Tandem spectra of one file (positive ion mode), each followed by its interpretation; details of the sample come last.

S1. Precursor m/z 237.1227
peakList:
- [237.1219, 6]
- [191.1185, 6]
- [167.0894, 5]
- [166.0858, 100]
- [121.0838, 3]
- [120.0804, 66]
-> Ion C12H17N2O3+, likely [M+H]+ of C12H16N2O3; structure open. Class: Carboxylic acids and derivatives. Estimated probability 0.98. Eluted at 0.9 min.
Ranked candidates for C12H16N2O3 [M+H]+: Ala-phe, CC(N)C(=O)NC(Cc1ccccc1)C(=O)O (0.30) | not listed (0.70)
Peaks: 120.0804 C8H10N+ (loss of C4H7NO3) | 166.0858 C9H12NO2+ (loss of C3H5NO) | 237.1219 C12H17N2O3+ precursor

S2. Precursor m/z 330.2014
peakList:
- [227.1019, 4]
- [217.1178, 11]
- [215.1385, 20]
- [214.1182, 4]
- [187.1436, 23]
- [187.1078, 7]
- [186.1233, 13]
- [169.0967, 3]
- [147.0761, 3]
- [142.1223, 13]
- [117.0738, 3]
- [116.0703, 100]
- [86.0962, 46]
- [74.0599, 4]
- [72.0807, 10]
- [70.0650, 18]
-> Ion C15H28N3O5+, likely [M+H]+ of C15H27N3O5; structure open. Class: Carboxylic acids and derivatives. Estimated probability 0.90. Eluted at 0.7 min.
Ranked candidates for C15H27N3O5 [M+H]+: Ile-Thr-Pro, CCC(C)C(N)C(=O)NC(C(=O)N1CCCC1C(=O)O)C(C)O (0.09) | Leu-Thr-Pro, CC(C)CC(N)C(=O)NC(C(=O)N1CCCC1C(=O)O)C(C)O (0.07) | not listed (0.84)
Peaks: 70.0650 C4H8N+ | 72.0807 C4H10N+ | 74.0599 C3H8NO+ | 86.0962 C5H12N+ | 116.0703 C5H10NO2+ | 142.1223 C8H16NO+ (loss of C7H12N2O4) | 186.1233 C8H16N3O2+ (loss of C7H12O3) | 187.1078 C8H15N2O3+ (loss of C7H13NO2) | 187.1436 C9H19N2O2+ (loss of C6H9NO3) | 215.1385 C10H19N2O3+ (loss of C5H9NO2) | 217.1178 C9H17N2O4+ (loss of C6H11NO)

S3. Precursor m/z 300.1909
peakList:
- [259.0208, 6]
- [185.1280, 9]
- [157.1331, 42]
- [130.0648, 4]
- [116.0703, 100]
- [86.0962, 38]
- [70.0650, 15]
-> Ion C14H26N3O4+, likely [M+H]+ of C14H25N3O4; structure open. Class: Carboxylic acids and derivatives. Estimated probability 0.99. Eluted at 1.7 min.
Ranked candidates for C14H25N3O4 [M+H]+: Ala-Ile-Pro, CCC(C)C(NC(=O)C(C)N)C(=O)N1CCCC1C(=O)O (0.11) | Ala-Leu-Pro, CC(C)CC(NC(=O)C(C)N)C(=O)N1CCCC1C(=O)O (0.09) | not listed (0.80)
Peaks: 70.0650 C4H8N+ | 86.0962 C5H12N+ | 116.0703 C5H10NO2+ (loss of C9H16N2O2) | 157.1331 C8H17N2O+ (loss of C6H9NO3) | 185.1280 C9H17N2O2+ (loss of C5H9NO2)

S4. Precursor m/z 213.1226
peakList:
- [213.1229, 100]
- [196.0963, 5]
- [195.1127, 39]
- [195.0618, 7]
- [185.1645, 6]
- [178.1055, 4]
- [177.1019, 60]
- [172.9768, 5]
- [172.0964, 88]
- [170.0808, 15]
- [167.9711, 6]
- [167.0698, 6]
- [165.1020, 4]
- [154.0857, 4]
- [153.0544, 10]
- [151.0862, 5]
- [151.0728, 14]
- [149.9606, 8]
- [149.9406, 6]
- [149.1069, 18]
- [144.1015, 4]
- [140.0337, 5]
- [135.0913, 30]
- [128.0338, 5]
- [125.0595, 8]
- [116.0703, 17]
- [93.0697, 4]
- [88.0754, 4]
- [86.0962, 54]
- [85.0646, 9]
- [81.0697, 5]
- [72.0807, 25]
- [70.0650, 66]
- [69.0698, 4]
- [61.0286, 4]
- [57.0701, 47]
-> Composition C10H17N2O3+; not identified further. Estimated probability 0.97. Eluted at 0.8 min.
Peaks: 57.0701 C4H9+ (loss of C6H8N2O3) | 61.0286 C2H5O2+ (loss of C8H12N2O) | 69.0698 C5H9+ (loss of C5H8N2O3) | 70.0650 C4H8N+ (loss of C6H9NO3) | 72.0807 C4H10N+ (loss of C6H7NO3) | 81.0697 C6H9+ (loss of C4H8N2O3) | 85.0646 C5H9O+ (loss of C5H8N2O2) | 86.0962 C5H12N+ (loss of C5H5NO3) | 88.0754 C4H10NO+ (loss of C6H7NO2) | 93.0697 C7H9+ (loss of C3H8N2O3) | 116.0703 C5H10NO2+ (loss of C5H7NO) | 125.0595 C7H9O2+ (loss of C3H8N2O) | 128.0338 C5H6NO3+ (loss of C5H11N) | 135.0913 C8H11N2+ (loss of C2H6O3) | 140.0337 C6H6NO3+ (loss of C4H11N) | 144.1015 C7H14NO2+ (loss of C3H3NO) | 149.1069 C9H13N2+ (loss of CH2O2 + H2O) | 151.0862 C8H11N2O+ (loss of C2H6O2) | 153.0544 C8H9O3+ (loss of C2H8N2) | 154.0857 C8H12NO2+ (loss of C2H5NO) | 165.1020 C9H13N2O+ (loss of CH4O2) | 167.0698 C9H11O3+ (loss of CH6N2) | 170.0808 C8H12NO3+ (loss of C2H5N) | 172.0964 C8H14NO3+ (loss of C2H3N) | 177.1019 C10H13N2O+ (loss of 2 H2O) | 195.1127 C10H15N2O2+ (loss of H2O) | 196.0963 C10H14NO3+ (loss of NH3) | 213.1229 C10H17N2O3+ precursor

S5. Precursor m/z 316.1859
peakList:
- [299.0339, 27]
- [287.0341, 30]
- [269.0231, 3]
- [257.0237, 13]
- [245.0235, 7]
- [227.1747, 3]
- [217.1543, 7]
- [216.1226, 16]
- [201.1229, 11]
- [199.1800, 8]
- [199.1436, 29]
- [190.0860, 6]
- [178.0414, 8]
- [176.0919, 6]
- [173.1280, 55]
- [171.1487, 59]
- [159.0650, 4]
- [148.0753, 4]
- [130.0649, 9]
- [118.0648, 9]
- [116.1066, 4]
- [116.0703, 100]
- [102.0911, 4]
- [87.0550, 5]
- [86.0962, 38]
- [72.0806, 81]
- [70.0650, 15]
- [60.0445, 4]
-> Ion C14H26N3O5+, likely [M+H]+ of C14H25N3O5; structure open. Estimated probability 0.96. Eluted at 1.7 min.
Peaks: 70.0650 C4H8N+ | 72.0806 C4H10N+ | 86.0962 C5H12N+ | 87.0550 C3H7N2O+ | 116.0703 C5H10NO2+ | 118.0648 C8H8N+ (loss of C6H18N2O5) | 130.0649 C9H8N+ (loss of C5H18N2O5) | 148.0753 C9H10NO+ (loss of C5H16N2O4) | 171.1487 C9H19N2O+ (loss of C5H7NO4) | 173.1280 C8H17N2O2+ (loss of C6H9NO3) | 176.0919 C7H14NO4+ (loss of C7H12N2O) | 190.0860 C11H12NO2+ (loss of C3H14N2O3) | 199.1436 C10H19N2O2+ (loss of C4H7NO3) | 199.1800 C11H23N2O+ (loss of C3H3NO4) | 201.1229 C9H17N2O3+ (loss of C5H9NO2) | 216.1226 C10H18NO4+ (loss of C4H8N2O) | 217.1543 C10H21N2O3+ (loss of C4H5NO2)

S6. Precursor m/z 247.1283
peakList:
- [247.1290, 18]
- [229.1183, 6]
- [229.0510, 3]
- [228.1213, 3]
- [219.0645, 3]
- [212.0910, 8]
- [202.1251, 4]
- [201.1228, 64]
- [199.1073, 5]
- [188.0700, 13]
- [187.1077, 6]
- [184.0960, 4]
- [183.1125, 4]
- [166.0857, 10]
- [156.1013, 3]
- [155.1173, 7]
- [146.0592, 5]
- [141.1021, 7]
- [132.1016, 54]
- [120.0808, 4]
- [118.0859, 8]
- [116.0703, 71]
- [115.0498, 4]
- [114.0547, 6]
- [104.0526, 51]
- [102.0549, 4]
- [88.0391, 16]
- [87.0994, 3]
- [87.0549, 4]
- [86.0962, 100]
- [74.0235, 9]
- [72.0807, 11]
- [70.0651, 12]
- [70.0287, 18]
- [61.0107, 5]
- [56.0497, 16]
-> Tentative: aspartylleucine (C10H18N2O5, [M+H]+), CC(C)CC(NC(=O)C(N)CC(=O)O)C(=O)O, or a close isomer. Class: Organic acids and derivatives > Carboxylic acids and derivatives. Eluted at 0.8 min.
Peaks: 56.0497 C3H6N+ (loss of C7H13NO5) | 70.0287 C3H4NO+ (loss of C7H15NO4) | 70.0651 C4H8N+ (loss of C6H11NO5) | 72.0807 C4H10N+ (loss of C6H9NO5) | 86.0962 C5H12N+ (loss of C5H7NO5) | 87.0549 C3H7N2O+ (loss of C7H12O4) | 88.0391 C3H6NO2+ (loss of C7H13NO3) | 115.0498 C4H7N2O2+ (loss of C6H12O3) | 116.0703 C5H10NO2+ (loss of C5H9NO3) | 120.0808 C8H10N+ (loss of C2H9NO5) | 132.1016 C6H14NO2+ (loss of C4H5NO3) | 141.1021 C7H13N2O+ (loss of C3H6O4) | 155.1173 C8H15N2O+ (loss of C2H4O4) | 156.1013 C8H14NO2+ (loss of C2H5NO3) | 166.0857 C9H12NO2+ (loss of CH7NO3) | 183.1125 C9H15N2O2+ (loss of CH2O2 + H2O) | 184.0960 C9H14NO3+ (loss of CH5NO2) | 187.1077 C8H15N2O3+ (loss of C2H4O2) | 201.1228 C9H17N2O3+ (loss of CH2O2) | 212.0910 C10H14NO4+ (loss of H2O + NH3) | 229.1183 C10H17N2O4+ (loss of H2O) | 247.1290 C10H19N2O5+ precursor

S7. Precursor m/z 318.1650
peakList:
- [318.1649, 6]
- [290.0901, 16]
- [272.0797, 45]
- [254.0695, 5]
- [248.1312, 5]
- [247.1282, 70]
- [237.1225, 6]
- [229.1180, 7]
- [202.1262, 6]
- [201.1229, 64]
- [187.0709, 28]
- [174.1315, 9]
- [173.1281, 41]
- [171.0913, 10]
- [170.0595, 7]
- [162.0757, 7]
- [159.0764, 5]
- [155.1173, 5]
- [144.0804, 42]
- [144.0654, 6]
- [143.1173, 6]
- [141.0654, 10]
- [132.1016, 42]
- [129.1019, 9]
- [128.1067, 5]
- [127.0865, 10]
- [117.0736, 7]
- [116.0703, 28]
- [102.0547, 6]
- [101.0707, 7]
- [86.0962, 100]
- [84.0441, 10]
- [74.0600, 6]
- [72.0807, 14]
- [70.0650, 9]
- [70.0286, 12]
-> Ion C13H24N3O6+, likely [M+H]+ of C13H23N3O6; structure open. Estimated probability 0.99. Eluted at 0.9 min.
Ranked candidates for C13H23N3O6 [M+H]+: Ala-Asp-Ile, CCC(C)C(NC(=O)C(CC(=O)O)NC(=O)C(C)N)C(=O)O (0.08) | Ala-Asp-Leu, CC(C)CC(NC(=O)C(CC(=O)O)NC(=O)C(C)N)C(=O)O (0.06) | not listed (0.86)
Peaks: 70.0286 C3H4NO+ | 70.0650 C4H8N+ | 72.0807 C4H10N+ | 74.0600 C3H8NO+ | 84.0441 C4H6NO+ | 86.0962 C5H12N+ | 101.0707 C4H9N2O+ | 102.0547 C4H8NO2+ | 116.0703 C5H10NO2+ | 127.0865 C6H11N2O+ (loss of C7H13NO5) | 128.1067 C7H14NO+ (loss of C6H10N2O5) | 129.1019 C6H13N2O+ (loss of C7H11NO5) | 132.1016 C6H14NO2+ (loss of C7H10N2O4) | 141.0654 C6H9N2O2+ (loss of C7H15NO4) | 143.1173 C7H15N2O+ (loss of C6H9NO5) | 144.0654 C6H10NO3+ (loss of C7H14N2O3) | 144.0804 C10H10N+ (loss of C3H14N2O6) | 155.1173 C8H15N2O+ (loss of C5H9NO5) | 159.0764 C6H11N2O3+ (loss of C7H13NO3) | 162.0757 C6H12NO4+ (loss of C7H12N2O2) | 170.0595 C11H8NO+ (loss of C2H16N2O5) | 171.0913 C11H11N2+ (loss of C2H13NO6) | 173.1281 C8H17N2O2+ (loss of C5H7NO4) | 187.0709 C7H11N2O4+ (loss of C6H13NO2) | 201.1229 C9H17N2O3+ (loss of C4H7NO3) | 229.1180 C10H17N2O4+ (loss of C3H7NO2) | 237.1225 C12H17N2O3+ (loss of CH7NO3) | 247.1282 C10H19N2O5+ (loss of C3H5NO) | 318.1649 C13H24N3O6+ precursor

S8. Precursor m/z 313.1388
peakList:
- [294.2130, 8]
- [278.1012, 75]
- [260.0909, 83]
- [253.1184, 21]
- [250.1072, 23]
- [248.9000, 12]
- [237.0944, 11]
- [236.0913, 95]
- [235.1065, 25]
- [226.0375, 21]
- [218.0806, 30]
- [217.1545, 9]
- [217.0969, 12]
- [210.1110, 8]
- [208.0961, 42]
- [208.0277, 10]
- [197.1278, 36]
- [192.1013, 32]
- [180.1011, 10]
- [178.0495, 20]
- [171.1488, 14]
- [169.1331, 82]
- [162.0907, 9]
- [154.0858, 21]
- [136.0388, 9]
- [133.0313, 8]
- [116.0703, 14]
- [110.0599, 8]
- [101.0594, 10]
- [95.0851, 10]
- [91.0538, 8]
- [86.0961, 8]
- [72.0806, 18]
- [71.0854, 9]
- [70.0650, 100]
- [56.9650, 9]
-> Composition C14H21N2O6+; not identified further. Estimated probability 0.93. Eluted at 1.4 min.
Peaks: 70.0650 C4H8N+ | 71.0854 C5H11+ | 72.0806 C4H10N+ | 86.0961 C5H12N+ | 91.0538 C7H7+ | 95.0851 C7H11+ | 101.0594 C5H9O2+ | 110.0599 C6H8NO+ | 116.0703 C5H10NO2+ (loss of C9H11NO4) | 136.0388 C7H6NO2+ (loss of C7H15NO4) | 154.0858 C8H12NO2+ (loss of C6H9NO4) | 162.0907 C10H12NO+ (loss of C4H9NO5) | 169.1331 C9H17N2O+ (loss of C5H4O5) | 178.0495 C9H8NO3+ (loss of C5H13NO3) | 180.1011 C10H14NO2+ (loss of C4H7NO4) | 192.1013 C11H14NO2+ (loss of C3H7NO4) | 197.1278 C10H17N2O2+ (loss of C4H4O4) | 208.0961 C11H14NO3+ (loss of C3H7NO3) | 210.1110 C11H16NO3+ (loss of C3H5NO3) | 217.0969 C12H13N2O2+ (loss of C2H8O4) | 218.0806 C12H12NO3+ (loss of C2H9NO3) | 235.1065 C12H15N2O3+ (loss of C2H6O3) | 236.0913 C12H14NO4+ (loss of C2H7NO2) | 250.1072 C13H16NO4+ (loss of CH5NO2) | 253.1184 C12H17N2O4+ (loss of C2H4O2) | 260.0909 C14H14NO4+ (loss of 2 H2O + NH3) | 278.1012 C14H16NO5+ (loss of H2O + NH3)

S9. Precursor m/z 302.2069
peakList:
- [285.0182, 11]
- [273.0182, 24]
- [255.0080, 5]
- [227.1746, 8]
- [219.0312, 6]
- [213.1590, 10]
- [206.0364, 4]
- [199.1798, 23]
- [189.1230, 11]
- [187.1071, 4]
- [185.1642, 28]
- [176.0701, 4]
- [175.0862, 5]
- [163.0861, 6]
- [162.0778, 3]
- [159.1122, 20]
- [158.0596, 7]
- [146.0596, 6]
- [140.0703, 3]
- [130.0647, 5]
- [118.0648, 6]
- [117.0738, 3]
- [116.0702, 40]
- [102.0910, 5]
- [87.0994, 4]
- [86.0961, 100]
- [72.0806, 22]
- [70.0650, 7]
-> Ion C14H28N3O4+, likely [M+H]+ of C14H27N3O4; structure open. Estimated probability 0.96. Eluted at 1.0 min.
Peaks: 70.0650 C4H8N+ | 72.0806 C4H10N+ | 86.0961 C5H12N+ | 102.0910 C5H12NO+ | 116.0702 C5H10NO2+ (loss of C9H18N2O2) | 118.0648 C8H8N+ (loss of C6H20N2O4) | 130.0647 C9H8N+ (loss of C5H20N2O4) | 146.0596 C9H8NO+ (loss of C5H20N2O3) | 158.0596 C10H8NO+ (loss of C4H20N2O3) | 159.1122 C7H15N2O2+ (loss of C7H13NO2) | 163.0861 C9H11N2O+ (loss of C5H17NO3) | 185.1642 C10H21N2O+ (loss of C4H7NO3) | 187.1071 C8H15N2O3+ (loss of C6H13NO) | 189.1230 C8H17N2O3+ (loss of C6H11NO) | 199.1798 C11H23N2O+ (loss of C3H5NO3) | 213.1590 C11H21N2O2+ (loss of C3H7NO2) | 227.1746 C12H23N2O2+ (loss of C2H5NO2)

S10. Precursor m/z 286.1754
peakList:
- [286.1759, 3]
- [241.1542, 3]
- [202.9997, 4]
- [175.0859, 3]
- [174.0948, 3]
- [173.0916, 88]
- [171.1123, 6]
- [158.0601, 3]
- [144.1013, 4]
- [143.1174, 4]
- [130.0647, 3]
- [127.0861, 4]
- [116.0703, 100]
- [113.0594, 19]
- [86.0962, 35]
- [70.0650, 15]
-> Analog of H-Gly-Gly-Pro-OH (NCC(=O)NCC(=O)N1CCCC1C(=O)O); mass difference +56.0626, +C4H8. So [M+H]+ of C13H23N3O4. Treat the relationship as a lead only. Eluted at 1.2 min.
Peaks: 70.0650 C4H8N+ | 116.0703 C5H10NO2+ (loss of C8H14N2O2) | 127.0861 C6H11N2O+ (loss of C7H13NO3) | 143.1174 C7H15N2O+ (loss of C6H9NO3) | 171.1123 C8H15N2O2+ (loss of C5H9NO2) | 173.0916 C7H13N2O3+ (loss of C6H11NO) | 241.1542 C12H21N2O3+ (loss of CH3NO) | 286.1759 C13H24N3O4+ precursor

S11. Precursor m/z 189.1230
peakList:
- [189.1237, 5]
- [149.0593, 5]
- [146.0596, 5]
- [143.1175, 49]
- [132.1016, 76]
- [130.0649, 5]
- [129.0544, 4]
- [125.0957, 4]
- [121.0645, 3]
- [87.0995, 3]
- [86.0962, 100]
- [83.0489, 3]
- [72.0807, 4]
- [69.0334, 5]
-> Ion C8H17N2O3+, likely [M+H]+ of C8H16N2O3; structure open. Class: Carboxylic acids and derivatives. Estimated probability 0.95. Eluted at 0.7 min.
Ranked candidates for C8H16N2O3 [M+H]+: Gly-Ile, CCC(C)C(NC(=O)CN)C(=O)O (0.15) | Gly-Leu, CC(C)CC(NC(=O)CN)C(=O)O (0.12) | not listed (0.73)
Peaks: 69.0334 C4H5O+ (loss of C4H12N2O2) | 86.0962 C5H12N+ (loss of C3H5NO3) | 129.0544 C6H9O3+ (loss of C2H8N2) | 132.1016 C6H14NO2+ (loss of C2H3NO) | 143.1175 C7H15N2O+ (loss of CH2O2) | 189.1237 C8H17N2O3+ precursor

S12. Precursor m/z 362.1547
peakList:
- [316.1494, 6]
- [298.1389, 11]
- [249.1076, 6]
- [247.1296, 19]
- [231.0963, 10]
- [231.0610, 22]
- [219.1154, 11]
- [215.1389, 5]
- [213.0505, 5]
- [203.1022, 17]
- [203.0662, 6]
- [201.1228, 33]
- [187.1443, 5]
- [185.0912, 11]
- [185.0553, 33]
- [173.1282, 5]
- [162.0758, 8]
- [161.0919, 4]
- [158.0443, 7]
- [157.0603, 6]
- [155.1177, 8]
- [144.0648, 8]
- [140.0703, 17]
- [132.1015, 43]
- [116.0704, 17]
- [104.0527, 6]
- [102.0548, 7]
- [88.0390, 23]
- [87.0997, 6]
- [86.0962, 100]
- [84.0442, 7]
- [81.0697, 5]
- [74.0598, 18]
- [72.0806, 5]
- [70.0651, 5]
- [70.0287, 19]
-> Ion C14H24N3O8+, likely [M+H]+ of C14H23N3O8; structure open. Estimated probability 0.97. Eluted at 1.0 min.
Ranked candidates for C14H23N3O8 [M+H]+: Asp-Asp-Leu, CC(C)CC(NC(=O)C(CC(=O)O)NC(=O)C(N)CC(=O)O)C(=O)O (0.08) | Asp-Asp-Ile, CCC(C)C(NC(=O)C(CC(=O)O)NC(=O)C(N)CC(=O)O)C(=O)O (0.07) | not listed (0.85)
Peaks: 70.0287 C3H4NO+ | 70.0651 C4H8N+ | 72.0806 C4H10N+ | 74.0598 C3H8NO+ | 81.0697 C6H9+ | 84.0442 C4H6NO+ | 86.0962 C5H12N+ | 88.0390 C3H6NO2+ | 102.0548 C4H8NO2+ | 116.0704 C5H10NO2+ | 132.1015 C6H14NO2+ | 140.0703 C7H10NO2+ | 144.0648 C6H10NO3+ | 155.1177 C8H15N2O+ | 157.0603 C6H9N2O3+ | 158.0443 C6H8NO4+ | 161.0919 C6H13N2O3+ | 162.0758 C6H12NO4+ | 173.1282 C8H17N2O2+ (loss of C6H7NO6) | 185.0553 C7H9N2O4+ (loss of C7H15NO4) | 185.0912 C8H13N2O3+ (loss of C6H11NO5) | 187.1443 C9H19N2O2+ (loss of C5H5NO6) | 201.1228 C9H17N2O3+ (loss of C5H7NO5) | 203.0662 C7H11N2O5+ (loss of C7H13NO3) | 203.1022 C8H15N2O4+ (loss of C6H9NO4) | 213.0505 C8H9N2O5+ (loss of C6H15NO3) | 215.1389 C10H19N2O3+ (loss of C4H5NO5) | 231.0610 C8H11N2O6+ (loss of C6H13NO2) | 231.0963 C9H15N2O5+ (loss of C5H9NO3) | 249.1076 C9H17N2O6+ (loss of C5H7NO2) | 298.1389 C13H20N3O5+ (loss of CH2O2 + H2O) | 316.1494 C13H22N3O6+ (loss of CH2O2)

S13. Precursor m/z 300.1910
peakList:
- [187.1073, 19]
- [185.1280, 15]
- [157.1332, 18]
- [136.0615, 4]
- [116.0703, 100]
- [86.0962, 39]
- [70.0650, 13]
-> Ion C14H26N3O4+, likely [M+H]+ of C14H25N3O4; structure open. Class: Carboxylic acids and derivatives. Estimated probability 0.99. Eluted at 0.8 min.
Ranked candidates for C14H25N3O4 [M+H]+: Ala-Ile-Pro, CCC(C)C(NC(=O)C(C)N)C(=O)N1CCCC1C(=O)O (0.11) | Ala-Leu-Pro, CC(C)CC(NC(=O)C(C)N)C(=O)N1CCCC1C(=O)O (0.09) | not listed (0.80)
Peaks: 70.0650 C4H8N+ | 86.0962 C5H12N+ | 116.0703 C5H10NO2+ (loss of C9H16N2O2) | 157.1332 C8H17N2O+ (loss of C6H9NO3) | 185.1280 C9H17N2O2+ (loss of C5H9NO2) | 187.1073 C8H15N2O3+ (loss of C6H11NO)

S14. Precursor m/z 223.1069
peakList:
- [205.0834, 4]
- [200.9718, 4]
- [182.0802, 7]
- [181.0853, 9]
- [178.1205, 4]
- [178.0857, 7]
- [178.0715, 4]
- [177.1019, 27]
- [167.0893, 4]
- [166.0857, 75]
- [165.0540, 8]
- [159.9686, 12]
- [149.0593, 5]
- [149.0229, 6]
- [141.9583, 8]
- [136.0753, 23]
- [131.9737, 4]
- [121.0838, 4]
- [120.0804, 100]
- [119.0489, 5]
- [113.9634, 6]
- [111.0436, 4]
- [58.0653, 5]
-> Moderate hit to Glycyl-L-phenylalanine, c1(CC(NC(=O)CN)C(=O)O)ccccc1; C11H14N2O3 as [M+H]+. The formula is firmer than the structure. (Organic acids and derivatives / Carboxylic acids and derivatives). Eluted at 0.9 min.
Peaks: 58.0653 C3H8N+ (loss of C8H7NO3) | 119.0489 C8H7O+ (loss of C3H8N2O2) | 120.0804 C8H10N+ (loss of C3H5NO3) | 149.0593 C9H9O2+ (loss of C2H6N2O) | 165.0540 C9H9O3+ (loss of C2H6N2) | 166.0857 C9H12NO2+ (loss of C2H3NO) | 177.1019 C10H13N2O+ (loss of CH2O2)

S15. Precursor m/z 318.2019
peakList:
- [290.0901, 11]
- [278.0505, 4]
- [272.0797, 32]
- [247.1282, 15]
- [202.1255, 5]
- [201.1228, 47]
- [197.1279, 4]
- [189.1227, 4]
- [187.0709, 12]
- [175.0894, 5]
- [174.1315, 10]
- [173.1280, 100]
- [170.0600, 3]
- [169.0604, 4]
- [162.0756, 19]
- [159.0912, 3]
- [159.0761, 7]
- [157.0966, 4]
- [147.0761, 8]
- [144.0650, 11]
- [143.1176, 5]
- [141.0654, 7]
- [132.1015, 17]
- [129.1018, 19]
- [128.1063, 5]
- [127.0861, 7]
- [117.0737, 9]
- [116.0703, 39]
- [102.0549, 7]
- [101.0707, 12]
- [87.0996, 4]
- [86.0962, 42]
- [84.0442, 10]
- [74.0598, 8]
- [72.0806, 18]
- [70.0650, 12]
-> Ion C14H28N3O5+, likely [M+H]+ of C14H27N3O5; structure open. Class: Polypeptides. Estimated probability 0.95. Eluted at 0.9 min.
Ranked candidates for C14H27N3O5 [M+H]+: Thr-Val-Val, CC(C)C(NC(=O)C(NC(=O)C(N)C(C)O)C(C)C)C(=O)O (0.15) | Ser-Leu-Val, CC(C)CC(NC(=O)C(N)CO)C(=O)NC(C(=O)O)C(C)C (0.03) | not listed (0.82)
Peaks: 70.0650 C4H8N+ | 72.0806 C4H10N+ | 74.0598 C3H8NO+ | 84.0442 C4H6NO+ | 86.0962 C5H12N+ | 101.0707 C4H9N2O+ | 102.0549 C4H8NO2+ | 116.0703 C5H10NO2+ | 127.0861 C6H11N2O+ (loss of C8H17NO4) | 128.1063 C7H14NO+ (loss of C7H14N2O4) | 129.1018 C6H13N2O+ (loss of C8H15NO4) | 132.1015 C6H14NO2+ (loss of C8H14N2O3) | 141.0654 C6H9N2O2+ (loss of C8H19NO3) | 143.1176 C7H15N2O+ (loss of C7H13NO4) | 144.0650 C6H10NO3+ (loss of C8H18N2O2) | 147.0761 C5H11N2O3+ (loss of C9H17NO2) | 159.0761 C6H11N2O3+ (loss of C8H17NO2) | 162.0756 C6H12NO4+ (loss of C8H16N2O) | 173.1280 C8H17N2O2+ (loss of C6H11NO3) | 187.0709 C7H11N2O4+ (loss of C7H17NO) | 201.1228 C9H17N2O3+ (loss of C5H11NO2) | 247.1282 C10H19N2O5+ (loss of C4H9N)

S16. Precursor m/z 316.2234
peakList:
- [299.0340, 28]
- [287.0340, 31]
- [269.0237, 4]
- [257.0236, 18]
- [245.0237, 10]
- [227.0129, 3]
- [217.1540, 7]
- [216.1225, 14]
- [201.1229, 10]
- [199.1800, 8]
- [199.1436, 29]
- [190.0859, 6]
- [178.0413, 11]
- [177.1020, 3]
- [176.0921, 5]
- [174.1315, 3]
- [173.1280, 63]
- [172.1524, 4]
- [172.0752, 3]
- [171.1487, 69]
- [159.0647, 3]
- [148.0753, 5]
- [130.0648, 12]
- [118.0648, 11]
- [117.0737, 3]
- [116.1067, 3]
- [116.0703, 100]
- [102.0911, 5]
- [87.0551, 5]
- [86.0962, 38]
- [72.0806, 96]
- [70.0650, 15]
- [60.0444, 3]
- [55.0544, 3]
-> Ion C15H30N3O4+, likely [M+H]+ of C15H29N3O4; structure open. Estimated probability 0.93. Eluted at 1.7 min.
Peaks: 70.0650 C4H8N+ | 72.0806 C4H10N+ | 86.0962 C5H12N+ | 87.0551 C3H7N2O+ | 102.0911 C5H12NO+ | 116.0703 C5H10NO2+ | 118.0648 C8H8N+ (loss of C7H22N2O4) | 130.0648 C9H8N+ (loss of C6H22N2O4) | 148.0753 C9H10NO+ (loss of C6H20N2O3) | 171.1487 C9H19N2O+ (loss of C6H11NO3) | 173.1280 C8H17N2O2+ (loss of C7H13NO2) | 176.0921 C7H14NO4+ (loss of C8H16N2) | 199.1436 C10H19N2O2+ (loss of C5H11NO2) | 199.1800 C11H23N2O+ (loss of C4H7NO3) | 201.1229 C9H17N2O3+ (loss of C6H13NO) | 216.1225 C10H18NO4+ (loss of C5H12N2) | 217.1540 C10H21N2O3+ (loss of C5H9NO)

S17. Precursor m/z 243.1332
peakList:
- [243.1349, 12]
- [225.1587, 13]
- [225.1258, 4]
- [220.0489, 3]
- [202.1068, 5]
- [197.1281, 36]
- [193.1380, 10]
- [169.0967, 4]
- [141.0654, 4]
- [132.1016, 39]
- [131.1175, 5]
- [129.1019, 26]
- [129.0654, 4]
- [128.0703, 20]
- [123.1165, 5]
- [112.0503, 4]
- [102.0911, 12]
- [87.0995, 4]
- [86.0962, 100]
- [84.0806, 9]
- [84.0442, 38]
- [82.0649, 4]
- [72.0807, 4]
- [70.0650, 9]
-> Composition C11H19N2O4+; not identified further. Class: Carboxylic acids and derivatives. Estimated probability 1.00. Eluted at 0.7 min.
Peaks: 70.0650 C4H8N+ (loss of C7H11NO4) | 84.0442 C4H6NO+ (loss of C7H13NO3) | 84.0806 C5H10N+ (loss of C6H9NO4) | 86.0962 C5H12N+ (loss of C6H7NO4) | 102.0911 C5H12NO+ (loss of C6H7NO3) | 123.1165 C9H15+ (loss of C2H4N2O4) | 128.0703 C6H10NO2+ (loss of C5H9NO2) | 129.0654 C5H9N2O2+ (loss of C6H10O2) | 129.1019 C6H13N2O+ (loss of C5H6O3) | 131.1175 C6H15N2O+ (loss of C5H4O3) | 132.1016 C6H14NO2+ (loss of C5H5NO2) | 141.0654 C6H9N2O2+ (loss of C5H10O2) | 169.0967 C8H13N2O2+ (loss of C3H6O2) | 197.1281 C10H17N2O2+ (loss of CH2O2) | 202.1068 C9H16NO4+ (loss of C2H3N) | 243.1349 C11H19N2O4+ precursor

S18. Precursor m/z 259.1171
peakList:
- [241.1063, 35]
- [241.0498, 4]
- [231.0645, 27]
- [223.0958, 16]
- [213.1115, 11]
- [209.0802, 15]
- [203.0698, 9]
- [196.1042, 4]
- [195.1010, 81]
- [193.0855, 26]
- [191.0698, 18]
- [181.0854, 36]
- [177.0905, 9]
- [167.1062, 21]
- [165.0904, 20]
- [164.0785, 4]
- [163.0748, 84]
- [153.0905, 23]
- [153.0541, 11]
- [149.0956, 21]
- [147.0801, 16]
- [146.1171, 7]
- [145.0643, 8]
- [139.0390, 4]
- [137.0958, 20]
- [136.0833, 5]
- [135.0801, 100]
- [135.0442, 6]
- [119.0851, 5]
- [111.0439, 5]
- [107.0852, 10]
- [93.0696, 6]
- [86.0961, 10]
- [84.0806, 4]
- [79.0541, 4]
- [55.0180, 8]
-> Formula only (level 4): C12H18O6, [M+H]+. Eluted at 2.2 min.
Peaks: 55.0180 C3H3O+ | 79.0541 C6H7+ (loss of C6H12O6) | 93.0696 C7H9+ (loss of C5H10O6) | 107.0852 C8H11+ (loss of C4H8O6) | 111.0439 C6H7O2+ (loss of C6H12O4) | 119.0851 C9H11+ (loss of C3H8O6) | 135.0442 C8H7O2+ (loss of C4H12O4) | 135.0801 C9H11O+ (loss of C3H8O5) | 137.0958 C9H13O+ (loss of C3H6O5) | 139.0390 C7H7O3+ (loss of C5H12O3) | 145.0643 C10H9O+ (loss of C2H10O5) | 147.0801 C10H11O+ (loss of C2H8O5) | 149.0956 C10H13O+ (loss of C2H6O5) | 153.0541 C8H9O3+ (loss of C4H10O3) | 153.0905 C9H13O2+ (loss of C3H6O4) | 163.0748 C10H11O2+ (loss of C2H8O4) | 165.0904 C10H13O2+ (loss of C2H6O4) | 167.1062 C10H15O2+ (loss of C2H4O4) | 177.0905 C11H13O2+ (loss of CH6O4) | 181.0854 C10H13O3+ (loss of C2H6O3) | 191.0698 C11H11O3+ (loss of CH8O3) | 193.0855 C11H13O3+ (loss of CH6O3) | 195.1010 C11H15O3+ (loss of CH2O2 + H2O) | 209.0802 C11H13O4+ (loss of CH6O2) | 213.1115 C11H17O4+ (loss of CH2O2) | 223.0958 C12H15O4+ (loss of 2 H2O) | 241.1063 C12H17O5+ (loss of H2O)

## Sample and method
Source: Alternaria
Mass spectrometer: Q Exactive
Material: fungal culture extract
Method: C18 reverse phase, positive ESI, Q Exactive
Extract: ethyl acetate
Time: 3 weeks
Project: Chemical and Genetic Fungal Diversity
